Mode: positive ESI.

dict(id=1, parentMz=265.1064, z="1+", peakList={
    81.0703: (57, "C6H9+"),
    93.0703: (9, "C7H9+"),
    95.0859: (9, "C7H11+"),
    99.0808: (12, "C6H11O+"),
    105.0701: (6, "C8H9+"),
    107.0857: (20, "C8H11+"),
    109.1012: (8, "C8H13+"),
    113.0596: (6, "C6H9O2+"),
    117.0700: (10, "C9H9+"),
    121.1001: (6, "C9H13+"),
    131.0852: (8, "C10H11+"),
    135.0806: (22, "C9H11O+"),
    145.0644: (65, "C10H9O+"),
    159.0798: (6, "C11H11O+"),
    163.0384: (6, "C9H7O3+"),
    173.0592: (100, "C11H9O2+ loss of C3H8O3"),
    175.1488: 6,
    177.0908: (7, "C11H13O2+ loss of C3H4O3"),
    187.0757: (10, "C12H11O2+ loss of C2H6O3"),
    190.0619: (37, "C11H10O3+•"),
    203.0704: (10, "C12H11O3+ loss of C2H6O2"),
    205.0136: 25,
    205.0854: (53, "C12H13O3+ loss of C2H4O2"),
    217.0852: (51, "C13H13O3+ loss of CH4O2"),
    219.0292: 7,
    229.1230: 6,
    247.0606: 10,
    247.1335: 9
})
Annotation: The ion is C14H17O5+. Eluted at 494 s.

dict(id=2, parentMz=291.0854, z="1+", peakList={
    207.0647: (11, "C11H11O4+ loss of C4H4O2"),
    231.0646: (40, "C13H11O4+ loss of C2H4O2"),
    232.0678: 4,
    233.0438: (57, "C12H9O5+ loss of C3H6O"),
    234.0478: 4,
    249.0751: (100, "C13H13O5+ loss of C2H2O"),
    250.0785: 9,
    273.0749: (17, "C15H13O5+ loss of H2O"),
    291.0853: (26, "precursor")
})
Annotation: Level 2: Fonsecin | C15H14O6 | [M+H]+ | COc1cc(O)cc2cc3c(c(O)c12)C(=O)CC(C)(O)O3. Compound class: Organoheterocyclic compounds / Naphthopyrans. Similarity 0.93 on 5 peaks. Eluted at 499 s.

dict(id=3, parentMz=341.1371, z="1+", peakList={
    265.0853: (19, "C17H13O3+ loss of C3H8O2"),
    266.0916: 4,
    301.1410: 3,
    309.1109: (100, "C19H17O4+ loss of CH4O"),
    310.1145: 15,
    341.1371: (4, "precursor")
})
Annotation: The ion is C20H21O5+. Eluted at 502 s.

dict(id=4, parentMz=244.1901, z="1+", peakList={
    55.0548: (6, "C4H7+"),
    67.0548: (6, "C5H7+"),
    81.0702: (15, "C6H9+"),
    83.0860: (7, "C6H11+"),
    93.0701: (6, "C7H9+"),
    95.0857: (10, "C7H11+"),
    107.0857: (7, "C8H11+"),
    109.1014: (5, "C8H13+"),
    111.0806: 3,
    121.1009: (9, "C9H13+"),
    131.0855: (7, "C10H11+"),
    141.0904: (4, "C8H13O2+"),
    163.1476: (34, "C12H19+ loss of CH7NO3"),
    173.1318: (11, "C13H17+ loss of H9NO3"),
    180.1742: (56, "C12H22N+ loss of CH2O2 + H2O"),
    181.1588: (14, "C12H21O+ loss of CH5NO2"),
    198.1844: (12, "C12H24NO+ loss of CH2O2"),
    199.1117: 8,
    208.1692: (45, "C13H22NO+ loss of 2 H2O"),
    209.1733: 5,
    226.1794: (100, "C13H24NO2+ loss of H2O"),
    227.1832: 7
})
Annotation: Ion C13H26NO3+, likely [M+H]+ of C13H25NO3; structure open. Class: Fatty Acyls. Eluted at 508 s.
Ranked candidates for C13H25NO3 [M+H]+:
- 13-amino-13-oxotridecanoic acid, NC(=O)CCCCCCCCCCCC(=O)O (in silico): 0.21
- something else: 0.79

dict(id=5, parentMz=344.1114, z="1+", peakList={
    115.0390: 3,
    185.0589: 3,
    230.0805: (40, "C13H12NO3+"),
    231.0644: (100, "C13H11O4+"),
    232.0677: 10,
    257.0801: (11, "C15H13O4+ loss of C3H5NO2"),
    271.0592: (27, "C15H11O5+ loss of C3H7NO"),
    285.0749: (6, "C16H13O5+ loss of C2H5NO"),
    286.0825: (13, "C16H14O5+•"),
    301.1059: (29, "C17H17O5+ loss of HNCO"),
    313.0692: (22, "C17H13O6+ loss of CH5N")
})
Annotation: The ion is C18H18NO6+. Eluted at 523 s.
Ranked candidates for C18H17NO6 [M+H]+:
- Pestalamide A, CC(CC(=O)NC(=O)c1coc(Cc2ccccc2)cc1=O)C(=O)O: 0.21
- something else: 0.79

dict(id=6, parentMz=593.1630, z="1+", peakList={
    220.0730: 7,
    232.0366: 7,
    286.0833: (12, "C16H14O5+•"),
    290.0779: (44, "C15H14O6+•"),
    419.0774: (7, "C23H15O8+"),
    449.1241: (14, "C25H21O8+"),
    451.1017: (48, "C24H19O9+"),
    452.1042: 7,
    467.1303: 12,
    473.1237: (19, "C27H21O8+"),
    475.1006: (10, "C26H19O9+"),
    477.0756: 54,
    478.0777: 12,
    491.1335: (25, "C27H23O9+"),
    493.1118: (44, "C26H21O10+"),
    494.1150: 9,
    501.1176: (15, "C28H21O9+ loss of C3H8O3"),
    502.0834: 12,
    509.1433: (8, "C27H25O10+ loss of C4H4O2"),
    515.1324: (25, "C29H23O9+ loss of C2H6O3"),
    517.1118: (61, "C28H21O10+ loss of C3H8O2"),
    518.1163: 18,
    519.1270: (8, "C28H23O10+ loss of C3H6O2"),
    533.1437: (34, "C29H25O10+ loss of C2H4O2"),
    534.1452: 8,
    535.1219: (100, "C28H23O11+ loss of C3H6O"),
    536.1248: 23,
    575.1515: (13, "C31H27O11+ loss of H2O")
})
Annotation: Ion C31H29O12+, likely [M+H]+ of C31H28O12; structure open. Class: Naphthopyrans. Eluted at 526 s.
Ranked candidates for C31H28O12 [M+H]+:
- aurasperone C, COc1cc(OC)c2c(O)c3c(c(-c4c(O)cc5cc6c(c(O)c5c4OC)C(=O)CC(C)(O)O6)c2c1)OC(C)(O)CC3=O: 0.43
- something else: 0.57

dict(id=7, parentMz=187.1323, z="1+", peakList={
    67.0548: (45, "C5H7+"),
    69.0452: 7,
    81.0704: (10, "C6H9+"),
    93.0703: (8, "C7H9+ loss of C3H10O3"),
    95.0858: (15, "C7H11+ loss of C3H8O3"),
    107.0855: (6, "C8H11+ loss of C2H8O3"),
    109.1012: (100, "C8H13+ loss of C2H6O3"),
    119.0858: (8, "C9H11+ loss of CH8O3"),
    123.1165: (6, "C9H15+ loss of CH2O2 + H2O"),
    137.0958: 4,
    155.1062: (17, "C9H15O2+ loss of CH4O"),
    173.1171: 3
})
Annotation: Ion C10H19O3+, likely [M+H]+ of C10H18O3; structure open. Eluted at 530 s.
Ranked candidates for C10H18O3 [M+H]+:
- Methyl 9-oxononanoate, COC(=O)CCCCCCCC=O: 0.33
- something else: 0.67

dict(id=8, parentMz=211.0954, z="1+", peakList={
    59.0497: (5, "C3H7O+"),
    81.0703: 4,
    89.0597: (5, "C4H9O2+"),
    91.0543: (5, "C7H7+"),
    95.0495: 4,
    95.0860: (6, "C7H11+"),
    99.0438: 3,
    105.0335: (23, "C7H5O+"),
    107.0859: (5, "C8H11+"),
    109.0648: 3,
    109.1013: (6, "C8H13+"),
    119.0859: 4,
    123.1168: 3,
    128.9506: 11,
    133.1012: (5, "C10H13+ loss of CH2O4"),
    135.1164: 4,
    149.0592: (42, "C9H9O2+ loss of C2H6O2"),
    175.1486: 4,
    179.0697: (100, "C10H11O3+ loss of CH4O"),
    193.1221: 4,
    195.1224: 6,
    201.0848: 3,
    211.0950: (7, "precursor")
})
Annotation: Ion C11H15O4+, likely [M+H]+ of C11H14O4; structure open. Class: Benzene and substituted derivatives. Eluted at 530 s.

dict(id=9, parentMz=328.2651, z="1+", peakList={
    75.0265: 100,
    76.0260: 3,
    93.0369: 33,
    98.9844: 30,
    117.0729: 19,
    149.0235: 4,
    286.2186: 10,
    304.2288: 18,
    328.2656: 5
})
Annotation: Not annotated. Eluted at 531 s.

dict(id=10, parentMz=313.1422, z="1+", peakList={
    91.0545: (100, "C7H7+"),
    92.0578: 5,
    149.0230: (44, "C8H5O3+")
})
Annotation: Benzyl butyl phthalate, CCCCOC(=O)c1ccccc1C(=O)OCc1ccccc1 or a close isomer (C19H20O4, [M+H]+). Class: Benzene and substituted derivatives. Eluted at 532 s.
Ranked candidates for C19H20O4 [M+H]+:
- Benzyl butyl phthalate, CCCCOC(=O)c1ccccc1C(=O)OCc1ccccc1: 0.49
- something else: 0.51

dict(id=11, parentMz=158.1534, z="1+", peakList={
    57.0704: (1, "C4H9+"),
    95.0855: (2, "C7H11+ loss of C2H9NO"),
    102.0915: (27, "C5H12NO+ loss of C4H8"),
    112.0758: 2,
    117.9595: 6,
    141.0180: 1,
    158.1535: (100, "precursor")
})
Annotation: Ion C9H20NO+, likely [M+H]+ of C9H19NO; structure open. Eluted at 533 s.

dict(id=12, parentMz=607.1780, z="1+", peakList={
    220.0724: (29, "C12H12O4+•"),
    246.0513: (25, "C13H10O5+•"),
    262.0828: (15, "C14H14O5+•"),
    304.0931: (90, "C16H16O6+•"),
    421.1284: (13, "C24H21O7+"),
    433.3504: 14,
    439.1390: (15, "C24H23O8+"),
    447.1057: (15, "C25H19O8+"),
    463.1387: (37, "C26H23O8+"),
    465.1174: (51, "C25H21O9+"),
    481.1479: (15, "C26H25O9+"),
    489.1175: (21, "C27H21O9+"),
    491.0910: 39,
    505.1482: (100, "C28H25O9+"),
    506.1512: 15,
    507.1276: (72, "C27H23O10+"),
    509.2899: 61,
    510.2923: 24,
    523.1591: (13, "C28H27O10+ loss of C4H4O2"),
    531.1272: (38, "C29H23O10+ loss of C3H8O2"),
    531.2838: 39,
    532.2866: 15,
    533.1432: (14, "C29H25O10+ loss of C3H6O2"),
    547.1589: (21, "C30H27O10+ loss of C2H4O2"),
    549.1371: (76, "C29H25O11+ loss of C3H6O"),
    550.1415: 14,
    575.1524: (15, "C31H27O11+ loss of CH4O"),
    607.1783: (36, "precursor")
})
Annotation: The ion is C32H31O12+. Class: Naphthopyrans. Eluted at 536 s.

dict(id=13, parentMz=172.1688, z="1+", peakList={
    52.0530: 1,
    57.0706: (2, "C4H9+"),
    67.0545: (6, "C5H7+"),
    71.0858: (1, "C5H11+"),
    74.0603: (2, "C3H8NO+ loss of C7H14"),
    81.0703: (1, "C6H9+ loss of C4H13NO"),
    83.0495: (2, "C5H7O+ loss of C5H15N"),
    88.0760: (11, "C4H10NO+ loss of C6H12"),
    89.0712: 1,
    95.0857: (2, "C7H11+ loss of C3H11NO"),
    100.1119: (1, "C6H14N+ loss of C4H8O"),
    102.0913: (6, "C5H12NO+ loss of C5H10"),
    102.9039: 1,
    107.9502: 1,
    109.1012: (11, "C8H13+ loss of C2H9NO"),
    116.1070: (2, "C6H14NO+ loss of C4H8"),
    130.9660: 5,
    132.0037: 3,
    150.0146: 2,
    155.0701: 3,
    155.1070: 1,
    172.1690: (100, "precursor")
})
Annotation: Ion C10H22NO+, likely [M+H]+ of C10H21NO; structure open. Eluted at 537 s.
Ranked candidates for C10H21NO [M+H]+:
- Decanamide, CCCCCCCCCC(N)=O: 0.19
- N,N-Dimethyloctanamide, CCCCCCCC(=O)N(C)C: 0.08
- something else: 0.73

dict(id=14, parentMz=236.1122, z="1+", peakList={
    66.0165: 7,
    87.0444: (6, "C4H7O2+"),
    89.0601: (16, "C4H9O2+"),
    95.0859: (11, "C7H11+"),
    101.0599: (40, "C5H9O2+"),
    105.0701: (6, "C8H9+"),
    107.0859: (9, "C8H11+"),
    109.1013: (11, "C8H13+"),
    111.0190: 7,
    113.0600: (14, "C6H9O2+"),
    119.0854: 10,
    121.1006: 9,
    133.1016: 8,
    145.0171: 7,
    159.0652: (100, "C7H11O4+ loss of C2H7NO2"),
    161.1321: 9,
    177.1634: 7,
    182.7872: 7,
    191.1798: 9,
    217.1587: 11,
    218.1111: 11
})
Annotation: Ion C9H18NO6+, likely [M+NH4]+ of C9H14O6; structure open. Eluted at 552 s.
Ranked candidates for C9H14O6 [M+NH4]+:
- 1,1-diacetyloxypropan-2-yl acetate, CC(=O)OC(C)C(OC(C)=O)OC(C)=O: 0.23
- triacetin, CC(=O)OCC(COC(C)=O)OC(C)=O: 0.22
- something else: 0.55

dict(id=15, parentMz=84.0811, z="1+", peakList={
    56.0501: (46, "C3H6N+ loss of C2H4"),
    62.0208: 8,
    84.0811: (100, "precursor")
})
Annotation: The ion is C5H10N+. Eluted at 561 s.
Ranked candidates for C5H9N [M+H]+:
- Pentanenitrile, CCCCC#N: 0.10
- 2-Methylbutyronitrile, CCC(C)C#N: 0.05
- something else: 0.85

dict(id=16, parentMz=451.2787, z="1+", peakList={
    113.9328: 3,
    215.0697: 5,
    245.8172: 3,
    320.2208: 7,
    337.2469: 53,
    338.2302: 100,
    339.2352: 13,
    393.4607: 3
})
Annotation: No annotation. Eluted at 563 s.

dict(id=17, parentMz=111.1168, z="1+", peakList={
    55.0184: 6,
    55.0549: (16, "C4H7+ loss of C4H8"),
    67.0548: (12, "C5H7+ loss of C3H8"),
    69.0340: 7,
    69.0704: (100, "C5H9+ loss of C3H6"),
    83.0329: 6,
    83.0494: 10,
    83.0863: (7, "C6H11+ loss of C2H4"),
    88.0046: 42,
    91.0544: 11,
    93.0703: 36,
    95.0498: 7,
    97.0099: 11
})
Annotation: The ion is C8H15+. Eluted at 565 s.

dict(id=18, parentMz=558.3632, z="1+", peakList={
    128.0703: (100, "C6H10NO2+"),
    130.0652: (4, "C9H8N+"),
    172.0604: (18, "C7H10NO4+"),
    256.2054: 4,
    378.2983: (36, "C23H40NO3+"),
    396.3090: (17, "C23H42NO4+"),
    525.1166: 3
})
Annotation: Ion C29H52NO9+, likely [M+H]+ of C29H51NO9; structure open. Class: Fatty Acyls. Eluted at 567 s.
Ranked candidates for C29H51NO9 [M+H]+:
- Epicoccamide, CC(CCCCCCCCCCCCCCOC1OC(CO)C(O)C(O)C1O)C(O)=C1C(=O)C(C)N(C)C1=O: 0.30
- something else: 0.70

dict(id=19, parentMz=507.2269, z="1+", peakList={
    91.0545: 3,
    105.0336: (44, "C7H5O+ benzoyl"),
    117.0698: (22, "C9H9+"),
    122.0599: (8, "C7H8NO+ from *NC(=O)c1ccccc1"),
    134.0967: (6, "C9H12N+"),
    224.1064: (13, "C15H14NO+ from *C(Cc1ccccc1)NC(=O)c1ccccc1"),
    238.1220: (100, "C16H16NO+ from *CC(Cc1ccccc1)NC(=O)c1ccccc1"),
    239.1261: 10,
    256.1324: (8, "C16H18NO2+")
})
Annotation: Asperphenamate, C32H30N2O4, [M+H]+, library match (level 2). SMILES O=C(NC(COC(=O)C(Cc1ccccc1)NC(=O)c1ccccc1)Cc1ccccc1)c1ccccc1. Class: Organic acids and derivatives / Carboxylic acids and derivatives. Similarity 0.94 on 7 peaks. Eluted at 571 s.

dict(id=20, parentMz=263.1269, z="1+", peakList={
    70.9316: 3,
    74.0647: 3,
    81.0701: (5, "C6H9+"),
    95.0605: 4,
    189.0909: (17, "C12H13O2+ loss of C3H6O2"),
    207.1008: (100, "C12H15O3+ loss of C3H4O"),
    235.1328: (17, "C14H19O3+ loss of CO"),
    257.7141: 5
})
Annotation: The ion is C15H19O4+. Eluted at 571 s.

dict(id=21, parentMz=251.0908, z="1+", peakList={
    59.0498: (10, "C3H7O+"),
    98.9843: 5,
    149.0231: (45, "C8H5O3+"),
    233.0802: (69, "C13H13O4+ loss of H2O"),
    234.0836: 4,
    251.0907: (100, "precursor")
})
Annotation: Ion C13H15O5+, likely [M+H]+ of C13H14O5; structure open. Eluted at 575 s.
Ranked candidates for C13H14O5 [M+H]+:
- Citrinin, CC1=c2c(C)c(O)c(C(=O)O)c(O)c2=COC1C: 0.29
- 4-(1,3-benzodioxol-5-yl)-3,3-dimethyl-4-oxobutanoic acid, CC(C)(CC(=O)O)C(=O)c1ccc2c(c1)OCO2: 0.05
- 4-(1,3-benzodioxol-5-yl)-2,3-dimethyl-4-oxobutanoic acid, CC(C(=O)O)C(C)C(=O)c1ccc2c(c1)OCO2: 0.05
- 4-(1,3-benzodioxol-5-yl)-2,2-dimethyl-4-oxobutanoic acid, CC(C)(CC(=O)c1ccc2c(c1)OCO2)C(=O)O: 0.05
- something else: 0.56

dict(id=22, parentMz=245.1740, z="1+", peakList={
    55.0549: 10,
    64.8953: 4,
    66.0261: 5,
    67.0548: 7,
    69.0340: 6,
    69.0705: 6,
    79.0547: 12,
    83.0859: (21, "C6H11+"),
    91.0544: (5, "C7H7+"),
    93.0700: (6, "C7H9+"),
    97.1014: (61, "C7H13+"),
    107.0857: (43, "C8H11+"),
    109.1012: (7, "C8H13+"),
    125.0959: (100, "C8H13O+"),
    135.0803: 24,
    153.0908: 30,
    171.1385: (7, "C10H19O2+ from *CCCCCCCC(=O)OCC"),
    199.1331: (5, "C11H19O3+ loss of C2H6O"),
    217.1437: (25, "C11H21O4+ loss of C2H4")
})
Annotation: Level 2: Diethyl azelate | C13H24O4 | [M+H]+ | CCOC(=O)CCCCCCCC(=O)OCC. Compound class: Lipids and lipid-like molecules / Fatty Acyls. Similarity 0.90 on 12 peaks. Eluted at 575 s.

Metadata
The study covers: Bacteria, Fungi
Mass spectrometer: Q Exactive Plus
Preparation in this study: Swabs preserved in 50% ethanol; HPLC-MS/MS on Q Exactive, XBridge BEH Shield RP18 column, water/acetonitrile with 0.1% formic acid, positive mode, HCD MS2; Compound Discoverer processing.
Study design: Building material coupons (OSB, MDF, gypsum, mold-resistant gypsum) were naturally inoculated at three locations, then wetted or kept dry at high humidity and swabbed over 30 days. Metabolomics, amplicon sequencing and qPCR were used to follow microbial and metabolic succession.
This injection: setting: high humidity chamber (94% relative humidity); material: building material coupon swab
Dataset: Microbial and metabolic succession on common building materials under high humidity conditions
Tags: metabolomics, built environment
Repository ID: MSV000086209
